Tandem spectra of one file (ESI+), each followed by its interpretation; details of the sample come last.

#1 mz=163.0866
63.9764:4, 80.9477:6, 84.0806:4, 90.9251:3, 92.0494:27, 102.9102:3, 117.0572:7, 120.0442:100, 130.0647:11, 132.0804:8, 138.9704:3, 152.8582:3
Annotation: C9H11N2O+; most likely C9H10N2O as [M+H]+. No structure assigned. RT 103 s.
Peak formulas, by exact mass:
92.0494 C6H6N+ (loss of C3H5NO)
120.0442 C7H6NO+ (loss of C2H5N)

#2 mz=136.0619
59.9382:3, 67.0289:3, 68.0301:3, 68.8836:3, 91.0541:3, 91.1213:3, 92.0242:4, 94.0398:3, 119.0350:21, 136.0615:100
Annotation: Ion formula C5H6N5+; adduct and structure open. Class: Imidazopyrimidines. RT 144 s.
Peak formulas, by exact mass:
67.0289 C3H3N2+ (loss of C2H3N3)
92.0242 C4H2N3+ (loss of CH4N2)
94.0398 C4H4N3+ (loss of CH2N2)
119.0350 C5H3N4+ (loss of NH3)
136.0615 C5H6N5+ precursor

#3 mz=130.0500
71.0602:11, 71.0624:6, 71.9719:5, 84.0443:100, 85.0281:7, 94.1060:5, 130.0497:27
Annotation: Ion formula C5H8NO3+; adduct and structure open. RT 378 s.
Peak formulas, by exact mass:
84.0443 C4H6NO+ (loss of CH2O2)
85.0281 C4H5O2+ (loss of CH3NO)
130.0497 C5H8NO3+ precursor
Candidates, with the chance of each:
glutamic acid, NC(CCC(=O)O)C(=O)O as [M+H-H2O]+ (30%)
Pyroglutamic acid, O=C1CCC(C(=O)O)N1 as [M+H]+ (3%)
something else (67%)

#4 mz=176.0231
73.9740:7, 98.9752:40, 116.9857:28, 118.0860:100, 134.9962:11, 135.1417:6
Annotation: Unknown. RT 915 s.

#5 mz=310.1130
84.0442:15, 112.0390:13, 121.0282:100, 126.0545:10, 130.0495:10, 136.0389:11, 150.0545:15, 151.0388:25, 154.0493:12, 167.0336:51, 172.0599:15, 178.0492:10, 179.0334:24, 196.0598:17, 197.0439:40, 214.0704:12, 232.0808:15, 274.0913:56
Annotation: C11H19NO9, seen as [M+H]+. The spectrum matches N-acetylneuraminate, CC(=O)NC1C(O)CC(O)(C(=O)O)OC1C(O)C(O)CO (MSI level 2). Alternative with the same formula: Aceneuramic acid (CC(=O)NC(C(O)CC(=O)C(=O)O)C(O)C(O)C(O)CO). Class: Organooxygen compounds. RT 215 s.
Peak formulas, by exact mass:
84.0442 C4H6NO+
112.0390 C5H6NO2+
121.0282 C7H5O2+
126.0545 C6H8NO2+
130.0495 C5H8NO3+
136.0389 C7H6NO2+
150.0545 C8H8NO2+
151.0388 C8H7O3+
154.0493 C7H8NO3+
167.0336 C8H7O4+
172.0599 C7H10NO4+
178.0492 C9H8NO3+
179.0334 C9H7O4+
196.0598 C9H10NO4+
197.0439 C9H9O5+
214.0704 C9H12NO5+ (loss of C2H8O4)
232.0808 C9H14NO6+ (loss of C2H6O3)

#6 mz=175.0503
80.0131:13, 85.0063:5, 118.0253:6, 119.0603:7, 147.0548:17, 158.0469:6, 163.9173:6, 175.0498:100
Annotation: Ion formula C9H7N2O2+; adduct and structure open. RT 111 s.
Peak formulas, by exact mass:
80.0131 C4H2NO+ (loss of C5H5NO)
119.0603 C7H7N2+ (loss of C2O2)
147.0548 C8H7N2O+ (loss of CO)
158.0469 C9H6N2O+•
175.0498 C9H7N2O2+ precursor
Candidates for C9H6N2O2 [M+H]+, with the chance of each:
Toluene diisocyanate, Cc1ccc(N=C=O)cc1N=C=O (31%)
1-pyridin-4-ylpyrrole-2,5-dione, O=C1C=CC(=O)N1c1ccncc1 (6%)
6-methylquinoxaline-5,8-dione, CC1=CC(=O)c2nccnc2C1=O (5%)
something else (58%)

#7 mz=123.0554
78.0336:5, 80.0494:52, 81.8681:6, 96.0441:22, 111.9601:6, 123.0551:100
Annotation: C6H7N2O+; most likely C6H6N2O as [M+H]+. No structure assigned. RT 885 s.
Peak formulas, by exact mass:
78.0336 C5H4N+ (loss of CH3NO)
80.0494 C5H6N+ (loss of HNCO)
96.0441 C5H6NO+ (loss of HCN)
123.0551 C6H7N2O+ precursor
Candidates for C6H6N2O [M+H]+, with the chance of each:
Nicotinamide, NC(=O)c1cccnc1 (30%)
Isonicotinamide, NC(=O)c1ccncc1 (29%)
something else (41%)

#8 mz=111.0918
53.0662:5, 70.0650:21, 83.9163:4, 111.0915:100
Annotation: Ion formula C6H11N2+; adduct and structure open. RT 385 s.
Peak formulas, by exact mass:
70.0650 C4H8N+ (loss of C2H3N)
111.0915 C6H11N2+ precursor

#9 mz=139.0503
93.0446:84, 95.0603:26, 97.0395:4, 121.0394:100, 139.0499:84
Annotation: [M+H]+, C6H6N2O2, O=C(O)C=Cc1c[nH]cn1, Urocanic acid [level 2] Regioisomers cannot be ruled out by MS2. (Azoles). RT 95 s.
Peak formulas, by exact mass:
93.0446 C5H5N2+ (loss of CH2O2)
95.0603 C5H7N2+ (loss of CO2)
97.0395 C4H5N2O+ (loss of C2H2O)
121.0394 C6H5N2O+ (loss of H2O)
139.0499 C6H7N2O2+ precursor

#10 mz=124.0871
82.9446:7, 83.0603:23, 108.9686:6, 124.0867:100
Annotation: Ion formula C6H10N3+; adduct and structure open. RT 130 s.
Peak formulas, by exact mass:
83.0603 C4H7N2+ (loss of C2H3N)
124.0867 C6H10N3+ precursor

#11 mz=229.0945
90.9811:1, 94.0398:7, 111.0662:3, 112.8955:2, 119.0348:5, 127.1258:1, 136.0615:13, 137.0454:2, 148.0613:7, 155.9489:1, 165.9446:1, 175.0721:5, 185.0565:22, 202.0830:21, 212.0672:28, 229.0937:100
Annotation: C9H9N8+; most likely C9H8N8 as [M+H]+. No structure assigned. Class: Imidazopyrimidines. RT 95 s.
Peak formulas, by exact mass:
94.0398 C4H4N3+
119.0348 C5H3N4+
136.0615 C5H6N5+ (loss of C4H3N3)
148.0613 C6H6N5+ (loss of C3H3N3)
175.0721 C7H7N6+ (loss of C2H2N2)
185.0565 C8H5N6+ (loss of CH4N2)
202.0830 C8H8N7+ (loss of HCN)
212.0672 C9H6N7+ (loss of NH3)
229.0937 C9H9N8+ precursor

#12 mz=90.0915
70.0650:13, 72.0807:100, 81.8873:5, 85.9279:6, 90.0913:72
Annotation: C4H12NO+; most likely C4H11NO as [M+H]+. No structure assigned. Class: Organonitrogen compounds. RT 211 s.
Peak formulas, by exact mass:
72.0807 C4H10N+ (loss of H2O)
90.0913 C4H12NO+ precursor
Candidates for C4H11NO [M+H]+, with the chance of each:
Dimethylethanolamine, CN(C)CCO (41%)
2-(ethylamino)ethanol, CCNCCO (9%)
N-methylpropan-1-amine oxide, CCC[NH+](C)[O-] (5%)
something else (45%)

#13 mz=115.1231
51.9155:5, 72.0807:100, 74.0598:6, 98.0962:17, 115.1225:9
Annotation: Ion formula C6H15N2+; adduct and structure open. RT 737 s.
Peak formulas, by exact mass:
72.0807 C4H10N+ (loss of C2H5N)
98.0962 C6H12N+ (loss of NH3)
115.1225 C6H15N2+ precursor

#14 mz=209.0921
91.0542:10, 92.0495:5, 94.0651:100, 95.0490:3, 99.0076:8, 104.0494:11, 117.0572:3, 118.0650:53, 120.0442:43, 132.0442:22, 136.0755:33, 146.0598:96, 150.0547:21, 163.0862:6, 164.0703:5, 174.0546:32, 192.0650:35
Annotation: Neutral formula C10H12N2O3 ([M+H]+); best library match Kynurenine, SMILES Nc1ccccc1C(=O)CC(N)C(=O)O. Stereochemistry is not determined. Compound class: Organic oxygen compounds / Organooxygen compounds. RT 102 s.
Peak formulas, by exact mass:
91.0542 C7H7+
92.0495 C6H6N+
94.0651 C6H8N+
99.0076 C4H3O3+
104.0494 C7H6N+
118.0650 C8H8N+ (loss of C2H5NO3)
120.0442 C7H6NO+ (loss of C3H7NO2)
132.0442 C8H6NO+ (loss of C2H7NO2)
136.0755 C8H10NO+ (loss of C2H3NO2)
146.0598 C9H8NO+ (loss of CH5NO2)
150.0547 C8H8NO2+ (loss of C2H5NO)
164.0703 C9H10NO2+ (loss of CH3NO)
174.0546 C10H8NO2+ (loss of H2O + NH3)
192.0650 C10H10NO3+ (loss of NH3)

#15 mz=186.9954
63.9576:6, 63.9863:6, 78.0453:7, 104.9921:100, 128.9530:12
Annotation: Unassigned. RT 452 s.

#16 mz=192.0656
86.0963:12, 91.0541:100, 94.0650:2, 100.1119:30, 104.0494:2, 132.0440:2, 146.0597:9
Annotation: Ion formula C10H10NO3+; adduct and structure open. RT 100 s.
Peak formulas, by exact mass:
91.0541 C7H7+
146.0597 C9H8NO+ (loss of CH2O2)

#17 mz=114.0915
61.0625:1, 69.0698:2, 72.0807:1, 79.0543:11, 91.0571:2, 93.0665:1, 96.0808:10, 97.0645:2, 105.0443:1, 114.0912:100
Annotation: Ion formula C6H12NO+; adduct and structure open. RT 589 s.
Peak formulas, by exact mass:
69.0698 C5H9+ (loss of CH3NO)
72.0807 C4H10N+ (loss of C2H2O)
79.0543 C6H7+ (loss of H2O + NH3)
96.0808 C6H10N+ (loss of H2O)
97.0645 C6H9O+ (loss of NH3)
114.0912 C6H12NO+ precursor

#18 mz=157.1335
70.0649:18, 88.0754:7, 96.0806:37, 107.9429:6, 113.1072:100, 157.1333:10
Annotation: C8H17N2O+; most likely C8H16N2O as [M+H]+. No structure assigned. RT 934 s.
Peak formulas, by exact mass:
70.0649 C4H8N+ (loss of C4H9NO)
88.0754 C4H10NO+ (loss of C4H7N)
96.0806 C6H10N+ (loss of C2H7NO)
113.1072 C6H13N2+ (loss of C2H4O)
157.1333 C8H17N2O+ precursor

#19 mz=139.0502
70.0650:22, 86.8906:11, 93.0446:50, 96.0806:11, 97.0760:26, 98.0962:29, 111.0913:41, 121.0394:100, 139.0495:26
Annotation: C6H7N2O2+; most likely C6H6N2O2 as [M+H]+. No structure assigned. RT 755 s.
Peak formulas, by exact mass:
93.0446 C5H5N2+ (loss of CH2O2)
121.0394 C6H5N2O+ (loss of H2O)
139.0495 C6H7N2O2+ precursor
Candidates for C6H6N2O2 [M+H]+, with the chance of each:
Urocanic acid, O=C(O)C=Cc1cnc[nH]1 (36%)
2-aminonicotinic acid, Nc1ncccc1C(=O)O (5%)
something else (59%)

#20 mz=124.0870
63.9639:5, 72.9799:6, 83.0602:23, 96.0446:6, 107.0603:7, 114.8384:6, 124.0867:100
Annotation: Ion formula C6H10N3+; adduct and structure open. RT 192 s.
Peak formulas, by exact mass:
83.0602 C4H7N2+ (loss of C2H3N)
107.0603 C6H7N2+ (loss of NH3)
124.0867 C6H10N3+ precursor

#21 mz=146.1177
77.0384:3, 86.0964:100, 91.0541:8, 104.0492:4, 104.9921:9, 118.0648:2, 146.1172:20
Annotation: Ion formula C7H16NO2+; adduct and structure open. Class: Carboxylic acids and derivatives. RT 123 s.
Peak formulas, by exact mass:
86.0964 C5H12N+ (loss of C2H4O2)
146.1172 C7H16NO2+ precursor

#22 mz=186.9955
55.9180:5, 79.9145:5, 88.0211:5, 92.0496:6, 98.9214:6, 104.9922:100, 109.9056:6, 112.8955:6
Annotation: Not annotated. RT 248 s.

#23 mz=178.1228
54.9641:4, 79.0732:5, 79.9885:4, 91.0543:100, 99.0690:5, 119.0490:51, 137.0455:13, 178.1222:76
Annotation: Ion formula C11H16NO+; adduct and structure open. RT 115 s.
Peak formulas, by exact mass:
91.0543 C7H7+ (loss of C4H9NO)
119.0490 C8H7O+ (loss of C3H9N)
178.1222 C11H16NO+ precursor

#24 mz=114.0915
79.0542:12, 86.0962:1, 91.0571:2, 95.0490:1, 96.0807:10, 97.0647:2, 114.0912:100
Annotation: Ion formula C6H12NO+; adduct and structure open. RT 771 s.
Peak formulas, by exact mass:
79.0542 C6H7+ (loss of H2O + NH3)
86.0962 C5H12N+ (loss of CO)
96.0807 C6H10N+ (loss of H2O)
97.0647 C6H9O+ (loss of NH3)
114.0912 C6H12NO+ precursor

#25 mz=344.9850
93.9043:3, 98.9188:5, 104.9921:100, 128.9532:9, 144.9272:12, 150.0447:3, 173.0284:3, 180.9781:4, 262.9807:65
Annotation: No annotation. RT 346 s.

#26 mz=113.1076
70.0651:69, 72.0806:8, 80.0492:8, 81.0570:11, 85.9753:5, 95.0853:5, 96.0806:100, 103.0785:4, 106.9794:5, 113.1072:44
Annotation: Ion formula C6H13N2+; adduct and structure open. RT 942 s.
Peak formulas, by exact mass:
70.0651 C4H8N+ (loss of C2H5N)
72.0806 C4H10N+ (loss of C2H3N)
96.0806 C6H10N+ (loss of NH3)
113.1072 C6H13N2+ precursor

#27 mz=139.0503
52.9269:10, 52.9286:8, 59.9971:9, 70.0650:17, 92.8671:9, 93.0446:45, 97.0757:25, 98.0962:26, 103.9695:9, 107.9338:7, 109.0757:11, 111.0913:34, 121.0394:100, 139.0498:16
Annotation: C6H7N2O2+; most likely C6H6N2O2 as [M+H]+. No structure assigned. RT 724 s.
Peak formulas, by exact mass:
93.0446 C5H5N2+ (loss of CH2O2)
121.0394 C6H5N2O+ (loss of H2O)
139.0498 C6H7N2O2+ precursor
Candidates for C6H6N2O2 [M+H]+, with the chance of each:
Urocanic acid, O=C(O)C=Cc1cnc[nH]1 (35%)
2-aminonicotinic acid, Nc1ncccc1C(=O)O (5%)
something else (60%)

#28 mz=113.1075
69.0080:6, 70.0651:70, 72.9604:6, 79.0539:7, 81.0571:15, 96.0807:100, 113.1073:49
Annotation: C6H13N2+; most likely C6H12N2 as [M+H]+. No structure assigned. RT 838 s.
Peak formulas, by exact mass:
70.0651 C4H8N+ (loss of C2H5N)
96.0807 C6H10N+ (loss of NH3)
113.1073 C6H13N2+ precursor

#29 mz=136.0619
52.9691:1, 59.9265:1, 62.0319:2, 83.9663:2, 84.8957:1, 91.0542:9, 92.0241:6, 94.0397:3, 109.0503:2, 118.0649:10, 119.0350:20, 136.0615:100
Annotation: Ion formula C5H6N5+; adduct and structure open. RT 102 s.
Peak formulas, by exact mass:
92.0241 C4H2N3+ (loss of CH4N2)
94.0397 C4H4N3+ (loss of CH2N2)
109.0503 C4H5N4+ (loss of HCN)
119.0350 C5H3N4+ (loss of NH3)
136.0615 C5H6N5+ precursor

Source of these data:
Instrument: Thermo Fusion
This injection: run type: standard; method: positive ion mode; material: metabolite standards
Data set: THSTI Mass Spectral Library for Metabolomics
